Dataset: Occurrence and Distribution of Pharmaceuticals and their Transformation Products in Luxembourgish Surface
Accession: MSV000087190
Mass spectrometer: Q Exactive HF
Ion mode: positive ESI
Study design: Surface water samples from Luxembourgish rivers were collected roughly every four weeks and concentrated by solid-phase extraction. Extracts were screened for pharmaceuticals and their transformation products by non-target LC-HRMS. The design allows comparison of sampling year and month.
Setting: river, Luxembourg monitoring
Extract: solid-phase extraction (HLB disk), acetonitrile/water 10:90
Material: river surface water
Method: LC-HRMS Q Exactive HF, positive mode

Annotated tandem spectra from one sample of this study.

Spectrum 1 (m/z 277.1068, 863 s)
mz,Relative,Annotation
213.0912,1.000,C14H13O2+
231.1017,0.812,C14H15O3+
259.0966,0.517,C15H15O4+
277.1071,0.333,C15H17O5+ (precursor)
171.0806,0.176,C12H11O+
187.1120,0.154,C13H15O+
215.1068,0.150,C14H15O2+
217.0861,0.143,C13H13O3+
241.0862,0.113,C15H13O3+
231.1381,0.104,
259.1322,0.097,
185.0963,0.089,C13H13O+
217.1225,0.089,
145.1013,0.081,C11H13+
199.0757,0.073,C13H11O2+
173.0964,0.049,C12H13O+
213.1273,0.042,
189.0910,0.042,C12H13O2+
Annotation: Ion C15H17O5+, likely [M+H]+ of C15H16O5; structure open. Confidence 0.84.

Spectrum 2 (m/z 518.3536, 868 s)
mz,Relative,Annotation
89.0598,1.000,C4H9O2+
133.0860,0.553,C6H13O3+
87.0442,0.156,C4H7O2+
177.1122,0.074,C8H17O4+
59.0494,0.068,C3H7O+
131.0704,0.044,C6H11O3+
117.0911,0.021,
103.0754,0.020,
Annotation: Ion C23H52NO11+, likely [M+NH4]+ of C23H48O11; structure open. Likely class: Organooxygen compounds. Confidence 0.97.

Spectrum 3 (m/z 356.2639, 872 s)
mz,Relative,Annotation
89.0599,1.000,C4H9O2+
59.0494,0.307,C3H7O+
147.1019,0.298,C7H15O3+
103.0754,0.145,C5H11O2+
117.0911,0.127,C6H13O2+
91.0575,0.097,
73.0648,0.070,C4H9O+
286.0103,0.050,
113.0599,0.049,C6H9O2+
338.1446,0.048,
299.9554,0.042,
293.1380,0.041,
123.0808,0.036,
275.1302,0.033,
280.7837,0.033,
126.0913,0.032,
321.1338,0.030,
190.0503,0.029,
Annotation: Ion C16H38NO7+, likely [M+NH4]+ of C16H34O7; structure open. Likely class: Organooxygen compounds. Confidence 0.95.
Structure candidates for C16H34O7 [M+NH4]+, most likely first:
- CC(O)COC(C)COC(C)COC(C)COCCOCCO 35%
- CC(CO)OCC(C)OCC(C)OCC(C)OCCOCCO (in silico) 13%
- CC(COCCO)OCC(C)OCC(C)OCC(C)OCCO 4%
- something else 48%
